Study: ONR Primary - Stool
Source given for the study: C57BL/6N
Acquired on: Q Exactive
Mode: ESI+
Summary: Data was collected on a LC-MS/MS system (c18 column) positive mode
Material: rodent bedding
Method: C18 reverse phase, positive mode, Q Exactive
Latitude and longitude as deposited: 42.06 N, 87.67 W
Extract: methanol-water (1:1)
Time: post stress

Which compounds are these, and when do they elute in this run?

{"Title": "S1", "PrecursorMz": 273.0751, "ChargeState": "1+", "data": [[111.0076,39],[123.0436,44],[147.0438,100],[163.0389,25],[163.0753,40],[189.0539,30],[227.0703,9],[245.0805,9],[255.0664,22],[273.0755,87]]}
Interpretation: Assigned ions: 189.0539 C11H9O3+, 147.0438 C9H7O2+, 123.0436 C7H7O2+, 111.0076 C5H3O3+. Ion formula C15H13O5+; adduct and structure open. (p = 1.00). RT = 1.74 min

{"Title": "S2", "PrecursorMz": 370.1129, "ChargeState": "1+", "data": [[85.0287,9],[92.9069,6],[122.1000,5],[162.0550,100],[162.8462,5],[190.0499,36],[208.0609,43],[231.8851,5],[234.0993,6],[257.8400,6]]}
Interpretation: Main product ions: 208.0609 C10H10NO4+, 190.0499 C10H8NO3+, 162.0550 C9H8NO2+, 85.0287 C4H5O2+. C16H20NO9+; most likely C16H19NO9 as [M+H]+. No structure assigned. (p = 0.96). RT = 1.14 min.
Chance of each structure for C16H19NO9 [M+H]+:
- 0.14 7-hydroxy-2-oxindole-3-acetic acid beta-glucoside, O=C(O)CC1C(=O)Nc2c(OC3OC(CO)C(O)C(O)C3O)cccc21
- 0.86 other

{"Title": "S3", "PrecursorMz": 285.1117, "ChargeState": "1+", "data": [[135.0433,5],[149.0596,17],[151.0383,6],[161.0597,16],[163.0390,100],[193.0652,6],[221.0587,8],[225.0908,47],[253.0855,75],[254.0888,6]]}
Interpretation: Fragments: 253.0855 C16H13O3+, 225.0908 C15H13O2+, 221.0587 C15H9O2+, 163.0390 C9H7O3+, 161.0597 C10H9O2+, 149.0596 C9H9O2+. Ion formula C17H17O4+; adduct and structure open. (p = 1.00). RT = 2.00 min

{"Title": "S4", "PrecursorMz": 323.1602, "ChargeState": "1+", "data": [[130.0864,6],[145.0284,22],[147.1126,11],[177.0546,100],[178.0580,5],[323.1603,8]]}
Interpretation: Fragments: 177.0546 C10H9O3+, 145.0284 C9H5O2+. C16H23N2O5+; most likely C16H22N2O5 as [M+H]+. No structure assigned. (p = 0.99). RT = 2.13 min.
Chance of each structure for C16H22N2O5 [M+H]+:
- 0.12 Feruloyl lysine, COc1cc(C=CC(=O)NCCCCC(N)C(=O)O)ccc1O (in silico)
- 0.03 COc1cc(C=CC(=O)NC(CCCCN)C(=O)O)ccc1O (in silico)
- 0.85 other

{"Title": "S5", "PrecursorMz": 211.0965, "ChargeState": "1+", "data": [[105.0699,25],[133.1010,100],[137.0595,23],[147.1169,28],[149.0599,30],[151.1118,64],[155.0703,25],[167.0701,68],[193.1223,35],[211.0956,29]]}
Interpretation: Assigned ions: 167.0701 C9H11O3+, 149.0599 C9H9O2+, 133.1010 C10H13+, 105.0699 C8H9+. Ion formula C11H15O4+; adduct and structure open. (p = 0.99). RT = 2.18 min

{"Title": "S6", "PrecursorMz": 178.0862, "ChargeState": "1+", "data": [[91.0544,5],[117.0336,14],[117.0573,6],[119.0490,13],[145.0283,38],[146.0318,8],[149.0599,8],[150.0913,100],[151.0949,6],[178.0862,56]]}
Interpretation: Peaks explained: 150.0913 C9H12NO+, 117.0336 C8H5O+. Ion formula C10H12NO2+; adduct and structure open. (p = 0.93). RT = 1.54 min

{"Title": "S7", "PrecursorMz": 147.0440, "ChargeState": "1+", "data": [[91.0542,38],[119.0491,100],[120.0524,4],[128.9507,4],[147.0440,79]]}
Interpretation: Peaks explained: 119.0491 C8H7O+, 91.0542 C7H7+. Ion formula C9H7O2+; adduct and structure open. May be an in-source fragment. (p = 1.00). RT = 1.15 min

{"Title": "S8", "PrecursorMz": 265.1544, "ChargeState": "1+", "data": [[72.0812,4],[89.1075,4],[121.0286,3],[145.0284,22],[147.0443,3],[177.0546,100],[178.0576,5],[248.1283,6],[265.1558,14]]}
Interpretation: Main product ions: 177.0546 C10H9O3+, 145.0284 C9H5O2+. Feruloylputrescine, C14H20N2O3, [M+H]+, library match (level 2). SMILES COc1cc(C=CC(=O)NCCCCN)ccc1O. RT = 2.20 min

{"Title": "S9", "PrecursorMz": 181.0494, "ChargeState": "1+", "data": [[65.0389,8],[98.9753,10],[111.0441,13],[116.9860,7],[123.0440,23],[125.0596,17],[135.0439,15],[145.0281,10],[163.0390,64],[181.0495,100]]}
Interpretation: Assigned ions: 163.0390 C9H7O3+, 135.0439 C8H7O2+, 125.0596 C7H9O2+, 123.0440 C7H7O2+. Ion formula C9H9O4+; adduct and structure open. May be an in-source fragment. (p = 1.00). RT = 2.30 min

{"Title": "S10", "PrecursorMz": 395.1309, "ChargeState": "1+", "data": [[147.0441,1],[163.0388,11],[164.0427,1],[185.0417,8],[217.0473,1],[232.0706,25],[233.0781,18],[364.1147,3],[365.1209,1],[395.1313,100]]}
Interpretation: Peaks explained: 233.0781 C11H14NaO4+, 217.0473 C10H10NaO4+, 185.0417 C6H10NaO5+. C17H24O9, seen as [M+Na]+. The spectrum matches Syringin, COc1cc(C=CCO)cc(OC)c1OC1OC(CO)C(O)C(O)C1O (MSI level 2). No standard was run, so an isomer is possible. RT = 2.08 min

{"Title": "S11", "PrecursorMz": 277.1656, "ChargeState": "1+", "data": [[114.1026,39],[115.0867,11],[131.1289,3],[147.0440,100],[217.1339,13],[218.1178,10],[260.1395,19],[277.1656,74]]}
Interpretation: Level 3: C14H20N4O2 | [M+H]+ | Coumaroyl agmatine or isomer | NC(N)=NCCCCNC(=O)C=Cc1ccc(O)cc1. RT = 2.27 min

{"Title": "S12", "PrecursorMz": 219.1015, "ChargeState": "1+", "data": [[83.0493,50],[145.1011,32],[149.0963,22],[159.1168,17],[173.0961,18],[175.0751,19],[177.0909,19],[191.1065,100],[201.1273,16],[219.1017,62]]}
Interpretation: Fragments: 191.1065 C12H15O2+, 149.0963 C10H13O+, 145.1011 C11H13+, 83.0493 C5H7O+. Ion formula C13H15O3+; adduct and structure open. (p = 0.99). RT = 2.32 min

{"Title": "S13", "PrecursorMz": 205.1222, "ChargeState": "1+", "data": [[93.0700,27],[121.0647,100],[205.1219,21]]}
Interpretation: Peaks explained: 121.0647 C8H9O+, 93.0700 C7H9+. Ion formula C13H17O2+; adduct and structure open. (p = 1.00). RT = 1.40 min

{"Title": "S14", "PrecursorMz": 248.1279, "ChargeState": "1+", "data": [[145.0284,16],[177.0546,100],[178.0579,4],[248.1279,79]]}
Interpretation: Fragments: 177.0546 C10H9O3+, 145.0284 C9H5O2+. Ion formula C14H18NO3+; adduct and structure open. (p = 1.00). RT = 1.97 min

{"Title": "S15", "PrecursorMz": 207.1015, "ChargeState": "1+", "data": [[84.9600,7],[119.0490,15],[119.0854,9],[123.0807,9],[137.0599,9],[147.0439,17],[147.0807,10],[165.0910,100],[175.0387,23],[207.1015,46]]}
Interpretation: Fragments: 165.0910 C10H13O2+, 147.0439 C9H7O2+, 119.0490 C8H7O+. Ion formula C12H15O3+; adduct and structure open. (p = 1.00). RT = 2.23 min

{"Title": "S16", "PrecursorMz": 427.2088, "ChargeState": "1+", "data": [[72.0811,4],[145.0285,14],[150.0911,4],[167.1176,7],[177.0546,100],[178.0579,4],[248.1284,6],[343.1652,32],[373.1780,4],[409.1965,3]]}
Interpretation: Assigned ions: 343.1652 C19H23N2O4+, 177.0546 C10H9O3+, 167.1176 C9H15N2O+, 145.0285 C9H5O2+. C20H31N2O8+; most likely C20H30N2O8 as [M+H]+. No structure assigned. (p = 0.97). RT = 1.80 min.
Chance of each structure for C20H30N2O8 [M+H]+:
- 0.22 COc1cc(C=CC(=O)NCCCCNCC(=O)C(O)C(O)C(O)CO)ccc1O (in silico)
- 0.78 other

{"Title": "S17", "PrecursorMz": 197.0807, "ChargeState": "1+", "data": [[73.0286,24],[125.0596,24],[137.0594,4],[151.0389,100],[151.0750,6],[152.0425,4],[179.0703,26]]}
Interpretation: Assigned ions: 179.0703 C10H11O3+, 151.0389 C8H7O3+. Ion formula C10H13O4+; adduct and structure open. (p = 1.00). RT = 2.08 min

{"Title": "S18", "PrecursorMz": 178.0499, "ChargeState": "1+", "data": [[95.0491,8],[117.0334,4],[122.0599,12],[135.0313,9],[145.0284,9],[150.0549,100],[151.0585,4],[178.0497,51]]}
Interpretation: Ion formula C9H8NO3+; adduct and structure open. (p = 1.00). RT = 2.33 min

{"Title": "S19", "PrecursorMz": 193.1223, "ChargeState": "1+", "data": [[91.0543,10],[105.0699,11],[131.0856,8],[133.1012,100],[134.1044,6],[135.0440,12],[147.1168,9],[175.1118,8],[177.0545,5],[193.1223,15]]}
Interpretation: Peaks explained: 135.0440 C8H7O2+, 133.1012 C10H13+, 105.0699 C8H9+. Ion formula C12H17O2+; adduct and structure open. (p = 1.00). RT = 2.16 min
